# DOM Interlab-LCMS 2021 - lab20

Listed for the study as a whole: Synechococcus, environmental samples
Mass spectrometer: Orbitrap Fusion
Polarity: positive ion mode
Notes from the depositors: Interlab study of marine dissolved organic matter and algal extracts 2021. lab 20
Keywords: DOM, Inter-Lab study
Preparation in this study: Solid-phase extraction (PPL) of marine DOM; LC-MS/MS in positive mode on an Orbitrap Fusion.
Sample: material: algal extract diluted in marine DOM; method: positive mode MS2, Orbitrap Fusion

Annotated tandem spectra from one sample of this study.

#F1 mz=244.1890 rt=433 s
Strong: m/z 149.1311 [C11H17+ (C2H9NO3 lost)] / 212.1625 [C12H22NO2+ (CH4O lost)]
Medium: m/z 166.1575 [C11H20N+ (C2H6O3 lost)] / 167.1415 [C11H19O+ (C2H7NO2 lost)]
Weak: m/z 121.1002 / 135.1156 / 159.1154 [C12H15+ (CH11NO3 lost)] / 177.1258 [C12H17O+ (CH9NO2 lost)] / 184.1679 [C11H22NO+ (C2H4O2 lost)] / 194.1521 [C12H20NO+ (CH6O2 lost)] / 195.1361 / 199.1674 / 213.1466 / 244.1886 [C13H26NO3+ precursor]
Call: Ion C13H26NO3+, likely [M+H]+ of C13H25NO3; structure open. Class: Fatty Acyls. (p = 0.98)

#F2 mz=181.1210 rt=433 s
Strong: m/z 121.1002 [C9H13+ (C2H4O2 lost)] / 135.1156 [C10H15+ (CH2O2 lost)] / 139.9867 / 163.1103 [C11H15O+ (H2O lost)] / 181.1207 [C11H17O2+ precursor]
Medium: m/z 121.0638 [C8H9O+ (C3H8O lost)] / 123.0794 [C8H11O+ (C3H6O lost)] / 125.0586 [C7H9O2+ (C4H8 lost)] / 135.0792 [C9H11O+ (C2H6O lost)] / 145.0999 [C11H13+ (2 H2O lost)]
Weak: m/z 139.0740 [C8H11O2+ (C3H6 lost)] / 139.1103 / 148.0300 / 148.0370 / 153.0896 / 153.1261 [C10H17O+ (CO lost)] / 163.0738 / 163.1465
Call: Ion formula C11H17O2+; adduct and structure open. (p = 1.00)

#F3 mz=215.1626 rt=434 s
Strong: m/z 121.1001 [C9H13+ (C3H10O3 lost)] / 133.1000 [C10H13+ (C2H10O3 lost)] / 151.1467 [C11H19+ (CH2O2 + H2O lost)] / 161.1310 [C12H17+ (3 H2O lost)] / 215.1620 [C12H23O3+ precursor]
Medium: m/z 123.0794 / 137.0948 [C9H13O+ (C3H10O2 lost)] / 143.0842 / 151.1103 [C10H15O+ (C2H8O2 lost)] / 155.0839 / 161.0946 / 165.0892 / 169.0995 / 169.1570 [C11H21O+ (CH2O2 lost)] / 173.0944 / 187.1099 / 197.0945 / 197.1520 [C12H21O2+ (H2O lost)]
Call: Ion C12H23O3+, likely [M+H]+ of C12H22O3; structure open. (p = 0.96)

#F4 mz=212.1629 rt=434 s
Strong: m/z 149.1311 [C11H17+ (CH5NO2 lost)] / 166.1575 [C11H20N+ (CH2O2 lost)] / 212.1625 [C12H22NO2+ precursor]
Medium: m/z 121.1003 [C9H13+ (C3H9NO2 lost)] / 135.1157 [C10H15+ (C2H7NO2 lost)] / 138.0982 / 153.1261 [C10H17O+ (C2H5NO lost)] / 159.1155 [C12H15+ (2 H2O + NH3 lost)] / 167.1415 [C11H19O+ (CH3NO lost)] / 184.1681 [C11H22NO+ (CO lost)] / 194.1519 [C12H20NO+ (H2O lost)]
Weak: m/z 123.1156 [C9H15+ (C3H7NO2 lost)] / 124.1108 [C8H14N+ (C4H8O2 lost)] / 137.0949 [C9H13O+ (C3H9NO lost)] / 142.1577 [C9H20N+ (C3H2O2 lost)] / 147.9883 / 177.1254 [C12H17O+ (H2O + NH3 lost)] / 180.0999
Call: Ion formula C12H22NO2+; adduct and structure open. (p = 0.99)

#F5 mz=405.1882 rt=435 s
Strong: m/z 405.1855 [C22H29O7+ precursor]
Medium: m/z 387.1771 [C22H27O6+ (H2O lost)]
Weak: m/z 239.1405 [C17H19O+ (C5H10O6 lost)] / 253.1200 [C17H17O2+ (C5H12O5 lost)] / 267.1357 [C18H19O2+ (C4H10O5 lost)] / 271.1306 [C17H19O3+ (C5H10O4 lost)] / 281.1515 [C19H21O2+ (C3H8O5 lost)] / 285.1456 [C18H21O3+ (C4H8O4 lost)] / 295.1314 [C19H19O3+ (C3H10O4 lost)] / 299.1619 [C19H23O3+ (C3H6O4 lost)] / 313.1407 [C19H21O4+ (C3H8O3 lost)] / 313.1762 [C20H25O3+ (C2H4O4 lost)] / 327.1563 [C20H23O4+ (C2H6O3 lost)] / 345.1665 [C20H25O5+ (C2H4O2 lost)] / 355.1497 [C21H23O5+ (CH6O2 lost)] / 359.1818 [C21H27O5+ (CH2O2 lost)] / 373.1609 [C21H25O6+ (CH4O lost)] / 387.2130
Call: Ion formula C22H29O7+; adduct and structure open. (p = 0.99)

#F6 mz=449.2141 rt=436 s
Strong: m/z 449.2116 [C24H33O8+ precursor]
Medium: m/z 371.1824 [C22H27O5+ (C2H6O3 lost)] / 399.1772 [C23H27O6+ (CH6O2 lost)] / 417.1509 / 417.1877 [C23H29O7+ (CH4O lost)] / 431.2027 [C24H31O7+ (H2O lost)]
Weak: m/z 311.1247 / 311.1605 [C20H23O3+ (C4H10O5 lost)] / 339.1560 [C21H23O4+ (C3H10O4 lost)] / 343.1507 [C20H23O5+ (C4H10O3 lost)] / 353.1713 [C22H25O4+ (C2H8O4 lost)] / 357.1671 [C21H25O5+ (C3H8O3 lost)] / 385.1610 [C22H25O6+ (C2H8O2 lost)] / 385.1981 [C23H29O5+ (CH2O2 + H2O lost)] / 389.1906 / 403.2083 [C23H31O6+ (CH2O2 lost)] / 413.1922 [C24H29O6+ (2 H2O lost)] / 431.2388
Call: Ion C24H33O8+, likely [M+H]+ of C24H32O8; structure open. (p = 0.85)

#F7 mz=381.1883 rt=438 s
Strong: m/z 285.1461 [C18H21O3+ (C2H8O4 lost)] / 303.1563 [C18H23O4+ (C2H6O3 lost)] / 331.1511 [C19H23O5+ (CH6O2 lost)] / 363.1757 / 381.1858 [C20H29O7+ precursor]
Medium: m/z 225.1255 / 229.1201 [C15H17O2+ (C5H12O5 lost)] / 243.0995 / 243.1355 [C16H19O2+ (C4H10O5 lost)] / 257.1508 [C17H21O2+ (C3H8O5 lost)] / 271.1302 [C17H19O3+ (C3H10O4 lost)] / 275.1251 [C16H19O4+ (C4H10O3 lost)] / 289.1406 [C17H21O4+ (C3H8O3 lost)] / 317.1354 [C18H21O5+ (C2H8O2 lost)] / 317.1705 / 321.1655 / 345.1663 [C20H25O5+ (2 H2O lost)] / 349.1609 [C19H25O6+ (CH4O lost)]
Call: Ion C20H29O7+, likely [M+H]+ of C20H28O7; structure open. (p = 0.92)

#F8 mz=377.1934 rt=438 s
Strong: m/z 345.1665 [C20H25O5+ (CH4O lost)] / 359.1822 [C21H27O5+ (H2O lost)] / 377.1916 [C21H29O6+ precursor]
Medium: m/z 229.1208 [C15H17O2+ (C6H12O4 lost)] / 243.1362 [C16H19O2+ (C5H10O4 lost)] / 257.1149 [C16H17O3+ (C5H12O3 lost)] / 257.1512 [C17H21O2+ (C4H8O4 lost)] / 261.1099 [C15H17O4+ (C6H12O2 lost)] / 271.1306 [C17H19O3+ (C4H10O3 lost)] / 285.1461 [C18H21O3+ (C3H8O3 lost)] / 287.1253 [C17H19O4+ (C4H10O2 lost)] / 299.1617 [C19H23O3+ (C2H6O3 lost)] / 303.1563 [C18H23O4+ (C3H6O2 lost)] / 313.1773 [C20H25O3+ (CH2O2 + H2O lost)] / 317.1350 [C18H21O5+ (C3H8O lost)] / 317.1715 [C19H25O4+ (C2H4O2 lost)] / 327.1557 [C20H23O4+ (CH6O2 lost)] / 331.1871 [C20H27O4+ (CH2O2 lost)]
Call: Ion formula C21H29O6+; adduct and structure open. (p = 1.00)

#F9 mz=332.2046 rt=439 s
Strong: m/z 223.1309 [C13H19O3+ (C3H11NO3 lost)] / 251.1256 [C14H19O4+ (C2H11NO2 lost)] / 265.1411 [C15H21O4+ (CH9NO2 lost)]
Medium: m/z 191.1049 / 205.1205 [C13H17O2+ (C3H13NO4 lost)] / 233.1152 [C14H17O3+ (C2H13NO3 lost)]
Weak: m/z 135.0429 [C8H7O2+ (C8H23NO4 lost)] / 145.1000 / 149.0948 [C10H13O+ (C6H17NO5 lost)] / 163.1104 / 167.0688 [C9H11O3+ (C7H19NO3 lost)] / 187.1100 / 209.1154 / 215.1048 [C14H15O2+ (C2H15NO4 lost)] / 237.1464 / 247.1308 / 283.1516 [C15H23O5+ (CH7NO lost)] / 297.1671 [C16H25O5+ (H2O + NH3 lost)]
Call: Ion C16H30NO6+, likely [M+NH4]+ of C16H26O6; structure open. (p = 1.00)

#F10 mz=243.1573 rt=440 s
Strong: m/z 147.1156 [C11H15+ (C2H8O4 lost)] / 165.1260 [C11H17O+ (C2H6O3 lost)] / 193.1206 [C12H17O2+ (CH6O2 lost)]
Medium: m/z 175.1102 [C12H15O+ (CH8O3 lost)] / 211.1310 [C12H19O3+ (CH4O lost)] / 225.1466 [C13H21O3+ (H2O lost)] / 229.1414 [C12H21O4+ (CH2 lost)]
Weak: m/z 123.0794 / 123.1158 / 129.0688 / 131.0845 / 133.1001 / 149.0948 [C10H13O+ (C3H10O3 lost)] / 151.1105 / 157.0999 [C12H13+ (CH10O4 lost)] / 197.1519 / 207.1363 / 243.1571 [C13H23O4+ precursor]
Call: Ion formula C13H23O4+; adduct and structure open. (p = 1.00)

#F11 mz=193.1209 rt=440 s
Strong: m/z 147.1155 [C11H15+ (CH2O2 lost)] / 193.1205 [C12H17O2+ precursor]
Medium: m/z 149.0948 [C10H13O+ (C2H4O lost)] / 165.1259 [C11H17O+ (CO lost)] / 175.1102 [C12H15O+ (H2O lost)]
Weak: m/z 121.0639 / 121.1002 / 123.0794 [C8H11O+ (C4H6O lost)] / 129.0688 / 131.0844 [C10H11+ (C2H6O2 lost)] / 133.0636 / 133.1001 [C10H13+ (C2H4O2 lost)] / 137.0584 / 145.0999 / 147.0792 / 151.0741 / 151.1103 / 157.0998 [C12H13+ (2 H2O lost)]
Call: Ion formula C12H17O2+; adduct and structure open. (p = 1.00)

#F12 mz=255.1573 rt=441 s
Strong: m/z 167.1415 [C11H19O+ (C3H4O3 lost)]
Medium: m/z 121.1001 [C9H13+ (C5H10O4 lost)] / 125.0586 [C7H9O2+ (C7H14O2 lost)] / 135.0793 [C9H11O+ (C5H12O3 lost)] / 135.1157 [C10H15+ (C4H8O4 lost)] / 149.1311 [C11H17+ (C3H6O4 lost)] / 159.1154 [C12H15+ (C2H8O4 lost)] / 177.1258 [C12H17O+ (C2H6O3 lost)] / 195.1361 [C12H19O2+ (C2H4O2 lost)] / 205.1204 [C13H17O2+ (CH6O2 lost)] / 219.1357 [C14H19O2+ (2 H2O lost)] / 223.1308 [C13H19O3+ (CH4O lost)] / 237.1463 [C14H21O3+ (H2O lost)] / 241.1412 [C13H21O4+ (CH2 lost)] / 255.1568 [C14H23O4+ precursor]
Weak: m/z 139.0740 [C8H11O2+ (C6H12O2 lost)] / 145.0999 [C11H13+ (C3H10O4 lost)] / 195.0997 [C11H15O3+ (C3H8O lost)]
Call: Ion formula C14H23O4+; adduct and structure open. (p = 1.00)

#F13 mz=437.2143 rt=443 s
Strong: m/z 437.2115 [C23H33O8+ precursor]
Medium: m/z 253.1195 / 299.1255 / 299.1620 [C19H23O3+ (C4H10O5 lost)] / 313.1766 [C20H25O3+ (C3H8O5 lost)] / 327.1564 [C20H23O4+ (C3H10O4 lost)] / 341.1718 [C21H25O4+ (C2H8O4 lost)] / 345.1662 [C20H25O5+ (C3H8O3 lost)] / 359.1445 [C20H23O6+ (C3H10O2 lost)] / 359.1820 [C21H27O5+ (C2H6O3 lost)] / 369.1666 [C22H25O5+ (CH8O3 lost)] / 373.1603 [C21H25O6+ (C2H8O2 lost)] / 373.1978 [C22H29O5+ (CH2O2 + H2O lost)] / 377.1929 [C21H29O6+ (C2H4O2 lost)] / 387.1770 [C22H27O6+ (CH6O2 lost)] / 405.1506 / 405.1848 / 419.2036 [C23H31O7+ (H2O lost)]
Call: Ion C23H33O8+, likely [M+H]+ of C23H32O8; structure open. (p = 0.86)

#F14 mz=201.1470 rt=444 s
Strong: m/z 123.1157 [C9H15+ (C2H6O3 lost)] / 133.1000 [C10H13+ (CH8O3 lost)] / 187.1311 [C10H19O3+ (CH2 lost)]
Medium: m/z 151.1104 [C10H15O+ (CH6O2 lost)]
Weak: m/z 123.0795 / 127.1107 / 129.0534 / 131.0844 / 137.0948 / 137.9861 / 141.1261 [C9H17O+ (C2H4O2 lost)] / 142.0764 / 145.1001 / 151.0740 / 158.9599 / 169.1207 [C10H17O2+ (CH4O lost)] / 173.0944 / 201.1454 [C11H21O3+ precursor]
Call: Ion C11H21O3+, likely [M+H]+ of C11H20O3; structure open. (p = 0.97)

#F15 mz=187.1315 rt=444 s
Strong: m/z 123.1158 [C9H15+ (CH2O2 + H2O lost)] / 133.1000 [C10H13+ (3 H2O lost)]
Medium: m/z 187.1312 [C10H19O3+ precursor]
Weak: m/z 127.1106 / 131.0845 / 141.1261 [C9H17O+ (CH2O2 lost)] / 146.0588 / 151.1104 [C10H15O+ (2 H2O lost)] / 169.1208 [C10H17O2+ (H2O lost)]
Call: Ion formula C10H19O3+; adduct and structure open. (p = 1.00)

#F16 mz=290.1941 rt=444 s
Strong: m/z 163.1103 [C11H15O+ (C3H13NO4 lost)] / 195.1362 [C12H19O2+ (C2H9NO3 lost)] / 209.1154 [C12H17O3+ (C2H11NO2 lost)] / 241.1413 [C13H21O4+ (CH7NO lost)]
Medium: m/z 125.0587 [C7H9O2+ (C7H19NO3 lost)] / 135.1157 [C10H15+ (C4H13NO5 lost)] / 145.0999 [C11H13+ (C3H15NO5 lost)] / 191.1050 [C12H15O2+ (C2H13NO3 lost)]
Weak: m/z 121.1002 [C9H13+ (C5H15NO5 lost)] / 143.0690 / 147.1156 / 161.0796 / 165.1260 [C11H17O+ (C3H11NO4 lost)] / 175.0950 / 181.1207 / 223.1309 [C13H19O3+ (CH9NO2 lost)] / 249.1448 / 273.1672
Call: Ion formula C14H28NO5+; adduct and structure open. (p = 1.00)

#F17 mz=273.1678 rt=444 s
Strong: m/z 163.1103 [C11H15O+ (C3H10O4 lost)] / 195.1362 [C12H19O2+ (C2H6O3 lost)]
Medium: m/z 121.1002 [C9H13+ (C5H12O5 lost)] / 125.0587 [C7H9O2+ (C7H16O3 lost)] / 135.1157 [C10H15+ (C4H10O5 lost)] / 145.0999 [C11H13+ (C3H12O5 lost)] / 191.1049 [C12H15O2+ (C2H10O3 lost)] / 209.1154 [C12H17O3+ (C2H8O2 lost)] / 273.1648 [C14H25O5+ precursor]
Weak: m/z 143.0690 / 147.1156 / 165.1259 / 173.0947 / 181.1208 / 213.0893 / 213.1258 / 223.1308 / 241.1413 [C13H21O4+ (CH4O lost)]
Call: Ion C14H25O5+, likely [M+H]+ of C14H24O5; structure open. (p = 0.94)

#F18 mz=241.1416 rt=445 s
Strong: m/z 125.0586 [C7H9O2+ (C6H12O2 lost)] / 163.1103 [C11H15O+ (C2H6O3 lost)]
Medium: m/z 121.1002 [C9H13+ (C4H8O4 lost)] / 135.1157 [C10H15+ (C3H6O4 lost)] / 145.0999 [C11H13+ (C2H8O4 lost)] / 191.1049 [C12H15O2+ (CH6O2 lost)] / 200.1990 / 209.1155 [C12H17O3+ (CH4O lost)]
Weak: m/z 143.0691 [C7H11O3+ (C6H10O lost)] / 149.0948 [C10H13O+ (C3H8O3 lost)] / 167.0688 [C9H11O3+ (C4H10O lost)] / 167.1052 [C10H15O2+ (C3H6O2 lost)] / 177.1258 [C12H17O+ (CH2O2 + H2O lost)] / 181.1207 [C11H17O2+ (C2H4O2 lost)] / 195.1360 [C12H19O2+ (CH2O2 lost)] / 205.1206 [C13H17O2+ (2 H2O lost)] / 223.1308 [C13H19O3+ (H2O lost)] / 241.1414 [C13H21O4+ precursor]
Call: Ion formula C13H21O4+; adduct and structure open. (p = 1.00)

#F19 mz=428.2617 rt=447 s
Strong: m/z 165.0895 [C10H13O2+] / 197.1154 [C11H17O3+]
Medium: m/z 157.0845 [C8H13O3+] / 179.1415 [C12H19O+] / 189.0893 [C12H13O2+] / 214.1418 [C11H20NO3+] / 215.1258 [C11H19O4+] / 221.1153 [C13H17O3+] / 254.1727 [C14H24NO3+ (C8H14O4 lost)] / 285.1824 [C19H25O2+ (C3H13NO5 lost)] / 317.2084 [C20H29O3+ (C2H9NO4 lost)] / 360.2138 [C21H30NO4+ (CH8O3 lost)] / 392.2397 [C22H34NO5+ (2 H2O lost)]
Weak: m/z 140.1057 [C8H14NO+] / 161.0947 [C11H13O+] / 163.1103 [C11H15O+] / 203.1049 [C13H15O2+] / 235.1308 [C14H19O3+ (C8H19NO4 lost)]
Call: Ion C22H38NO7+, likely [M+H]+ of C22H37NO7; structure open. (p = 0.83)

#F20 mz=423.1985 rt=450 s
Strong: m/z 423.1962 [C22H31O8+ precursor]
Medium: m/z 267.1349 / 271.1302 [C17H19O3+ (C5H12O5 lost)] / 285.1461 [C18H21O3+ (C4H10O5 lost)] / 295.1305 [C19H19O3+ (C3H12O5 lost)] / 299.1618 [C19H23O3+ (C3H8O5 lost)] / 313.1404 [C19H21O4+ (C3H10O4 lost)] / 327.1561 [C20H23O4+ (C2H8O4 lost)] / 331.1500 [C19H23O5+ (C3H8O3 lost)] / 345.1658 [C20H25O5+ (C2H6O3 lost)] / 359.1451 [C20H23O6+ (C2H8O2 lost)] / 363.1766 [C20H27O6+ (C2H4O2 lost)] / 373.1611 [C21H25O6+ (CH6O2 lost)] / 387.1760 [C22H27O6+ (2 H2O lost)] / 391.1357 / 391.1717 [C21H27O7+ (CH4O lost)] / 405.1873 [C22H29O7+ (H2O lost)]
Weak: m/z 303.1562 [C18H23O4+ (C4H8O4 lost)]
Call: Ion C22H31O8+, likely [M+H]+ of C22H30O8; structure open. (p = 0.91)

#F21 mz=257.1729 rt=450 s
Strong: m/z 175.1465 [C13H19+ (CH6O4 lost)] / 207.1360 [C13H19O2+ (CH6O2 lost)] / 225.1464 [C13H21O3+ (CH4O lost)] / 257.1724 [C14H25O4+ precursor]
Medium: m/z 133.1000 [C10H13+ (C4H12O4 lost)] / 137.0949 [C9H13O+ (C5H12O3 lost)] / 147.1155 [C11H15+ (C3H10O4 lost)] / 161.1310 [C12H17+ (C2H8O4 lost)] / 185.1307 [C14H17+ (H8O4 lost)] / 193.1568 [C13H21O+ (CH2O2 + H2O lost)] / 197.1517 [C12H21O2+ (C2H4O2 lost)] / 203.1411 [C14H19O+ (3 H2O lost)] / 221.1516 [C14H21O2+ (2 H2O lost)]
Weak: m/z 123.0794 [C8H11O+ (C6H14O3 lost)] / 151.1467 [C11H19+ (C3H6O4 lost)] / 171.1154 [C13H15+ (CH10O4 lost)] / 189.1256 [C13H17O+ (CH8O3 lost)] / 239.1619 [C14H23O3+ (H2O lost)]
Call: Ion formula C14H25O4+; adduct and structure open. (p = 1.00)

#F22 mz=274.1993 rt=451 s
Strong: m/z 197.1518 [C12H21O2+ (C2H7NO2 lost)] / 225.1464 [C13H21O3+ (CH7NO lost)]
Medium: m/z 179.1414 [C12H19O+ (C2H9NO3 lost)] / 207.1360 [C13H19O2+ (CH9NO2 lost)]
Weak: m/z 121.1000 / 125.0950 [C8H13O+ (C6H15NO3 lost)] / 133.0636 / 133.1000 / 147.1154 / 151.1104 / 161.1310 [C12H17+ (C2H11NO4 lost)] / 189.1256 / 194.9389 / 217.9548 / 233.1130 / 239.1618 / 256.2613 / 257.1724
Call: Ion C14H28NO4+, likely [M+NH4]+ of C14H24O4; structure open. (p = 0.96)

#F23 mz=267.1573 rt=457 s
Strong: m/z 123.0430 [C7H7O2+ (C8H16O2 lost)] / 123.0793 [C8H11O+ (C7H12O3 lost)] / 133.1000 [C10H13+ (C5H10O4 lost)] / 147.0791 [C10H11O+ (C5H12O3 lost)] / 161.0946 [C11H13O+ (C4H10O3 lost)] / 161.1310 [C12H17+ (C3H6O4 lost)] / 165.1258 [C11H17O+ (C4H6O3 lost)] / 175.0737 / 189.1257 [C13H17O+ (C2H6O3 lost)] / 193.0841 [C11H13O3+ (C4H10O lost)] / 207.0999 [C12H15O3+ (C3H8O lost)] / 207.1362 [C13H19O2+ (C2H4O2 lost)] / 223.1095 / 231.1358 [C15H19O2+ (2 H2O lost)] / 235.1309 [C14H19O3+ (CH4O lost)] / 249.1465 [C15H21O3+ (H2O lost)] / 253.1412 [C14H21O4+ (CH2 lost)] / 267.1562 [C15H23O4+ precursor]
Call: Ion formula C15H23O4+; adduct and structure open. (p = 0.99)

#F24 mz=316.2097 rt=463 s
Strong: m/z 221.1516 [C14H21O2+ (C2H9NO3 lost)] / 231.1357 [C15H19O2+ (CH11NO3 lost)] / 249.1462 [C15H21O3+ (CH9NO2 lost)] / 267.1566 [C15H23O4+ (CH7NO lost)] / 275.1595
Medium: m/z 133.1000 [C10H13+ (C6H17NO5 lost)] / 185.1308 [C14H17+ (C2H13NO5 lost)] / 203.1411 [C14H19O+ (C2H11NO4 lost)] / 213.1254 [C15H17O+ (CH13NO4 lost)] / 227.2179 / 239.1622 [C14H23O3+ (C2H7NO2 lost)] / 284.1259 / 298.1867
Weak: m/z 151.1104 [C10H15O+ (C6H15NO4 lost)] / 161.1309 [C12H17+ (C4H13NO5 lost)] / 171.1153 [C13H15+ (C3H15NO5 lost)] / 207.0997 / 281.1722 [C16H25O4+ (H2O + NH3 lost)]
Call: Ion C16H30NO5+, likely [M+NH4]+ of C16H26O5; structure open. (p = 0.94)

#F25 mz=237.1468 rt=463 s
Strong: m/z 159.1154 [C12H15+ (C2H6O3 lost)] / 177.0895 [C11H13O2+ (C3H8O lost)] / 177.1258 [C12H17O+ (C2H4O2 lost)] / 205.1204 [C13H17O2+ (CH4O lost)] / 237.1463 [C14H21O3+ precursor]
Medium: m/z 121.1002 [C9H13+ (C5H8O3 lost)] / 131.0845 [C10H11+ (C4H10O3 lost)] / 133.0999 [C10H13+ (C4H8O3 lost)] / 135.0793 [C9H11O+ (C5H10O2 lost)] / 135.1157 [C10H15+ (C4H6O3 lost)] / 145.1000 [C11H13+ (C3H8O3 lost)] / 149.0947 [C10H13O+ (C4H8O2 lost)] / 149.1310 [C11H17+ (C3H4O3 lost)] / 163.0739 [C10H11O2+ (C4H10O lost)] / 163.1103 [C11H15O+ (C3H6O2 lost)] / 173.1308 [C13H17+ (CH2O2 + H2O lost)] / 191.1413 [C13H19O+ (CH2O2 lost)] / 219.1359 [C14H19O2+ (H2O lost)]
Call: Ion formula C14H21O3+; adduct and structure open. (p = 1.00)

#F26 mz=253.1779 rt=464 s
Strong: m/z 121.1002 [C9H13+ (C6H12O3 lost)] / 125.0951 [C8H13O+ (C7H12O2 lost)] / 133.1000 [C10H13+ (C5H12O3 lost)] / 137.0949 [C9H13O+ (C6H12O2 lost)] / 147.1155 [C11H15+ (C4H10O3 lost)] / 159.1153 [C12H15+ (C3H10O3 lost)] / 165.1260 [C11H17O+ (C4H8O2 lost)] / 175.1102 [C12H15O+ (C3H10O2 lost)] / 175.1464 [C13H19+ (C2H6O3 lost)] / 177.1259 [C12H17O+ (C3H8O2 lost)] / 179.1049 [C11H15O2+ (C4H10O lost)] / 189.1620 [C14H21+ (CH2O2 + H2O lost)] / 193.1206 [C12H17O2+ (C3H8O lost)] / 193.1569 [C13H21O+ (C2H4O2 lost)] / 217.1566 [C15H21O+ (2 H2O lost)] / 221.1152 / 235.1670 [C15H23O2+ (H2O lost)] / 253.1773 [C15H25O3+ precursor]
Call: Ion C15H25O3+, likely [M+H]+ of C15H24O3; structure open. (p = 0.83)

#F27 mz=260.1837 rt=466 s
Strong: m/z 147.1156 [C11H15+ (C2H11NO4 lost)] / 165.1259 [C11H17O+ (C2H9NO3 lost)] / 193.1205 [C12H17O2+ (CH9NO2 lost)] / 225.1465 [C13H21O3+ (H2O + NH3 lost)] / 229.1414 [C12H21O4+ (CH5N lost)]
Medium: m/z 151.1104 [C10H15O+ (C3H11NO3 lost)] / 175.1102 [C12H15O+ (CH11NO3 lost)] / 197.1518 [C12H21O2+ (CH5NO2 lost)] / 211.1310 [C12H19O3+ (CH7NO lost)]
Weak: m/z 121.1001 / 123.0793 / 123.1158 [C9H15+ (C4H11NO4 lost)] / 133.1001 [C10H13+ (C3H13NO4 lost)] / 137.1311 / 157.0999 [C12H13+ (CH13NO4 lost)] / 207.1362 / 242.2458 / 243.1570 [C13H23O4+ (NH3 lost)]
Call: Ion formula C13H26NO4+; adduct and structure open. (p = 1.00)

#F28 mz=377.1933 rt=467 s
Strong: m/z 299.1615 [C19H23O3+ (C2H6O3 lost)] / 327.1562 [C20H23O4+ (CH6O2 lost)] / 377.1914 [C21H29O6+ precursor]
Medium: m/z 239.1409 [C17H19O+ (C4H10O5 lost)] / 257.1512 [C17H21O2+ (C4H8O4 lost)] / 271.1667 [C18H23O2+ (C3H6O4 lost)] / 281.1507 [C19H21O2+ (C2H8O4 lost)] / 285.1461 [C18H21O3+ (C3H8O3 lost)] / 317.1353 [C18H21O5+ (C3H8O lost)] / 317.1718 [C19H25O4+ (C2H4O2 lost)] / 331.1869 [C20H27O4+ (CH2O2 lost)] / 341.1719 [C21H25O4+ (2 H2O lost)] / 345.1305 / 345.1666 [C20H25O5+ (CH4O lost)] / 359.1818 [C21H27O5+ (H2O lost)]
Weak: m/z 225.1251 [C16H17O+ (C5H12O5 lost)] / 271.1302 [C17H19O3+ (C4H10O3 lost)] / 303.1562 [C18H23O4+ (C3H6O2 lost)]
Call: Ion formula C21H29O6+; adduct and structure open. (p = 1.00)

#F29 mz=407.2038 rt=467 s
Strong: m/z 407.2013 [C22H31O7+ precursor]
Medium: m/z 297.1457 [C19H21O3+ (C3H10O4 lost)] / 329.1723 [C20H25O4+ (C2H6O3 lost)] / 357.1671 [C21H25O5+ (CH6O2 lost)] / 375.1770 [C21H27O6+ (CH4O lost)] / 389.1929 [C22H29O6+ (H2O lost)]
Weak: m/z 241.1204 [C16H17O2+ (C6H14O5 lost)] / 255.0997 / 255.1359 [C17H19O2+ (C5H12O5 lost)] / 269.1151 / 269.1508 [C18H21O2+ (C4H10O5 lost)] / 301.1406 [C18H21O4+ (C4H10O3 lost)] / 311.1614 [C20H23O3+ (C2H8O4 lost)] / 315.1564 [C19H23O4+ (C3H8O3 lost)] / 329.1357 [C19H21O5+ (C3H10O2 lost)] / 347.1814 [C20H27O5+ (C2H4O2 lost)] / 361.1971 [C21H29O5+ (CH2O2 lost)] / 375.1399
Call: Ion C22H31O7+, likely [M+H]+ of C22H30O7; structure open. (p = 0.94)
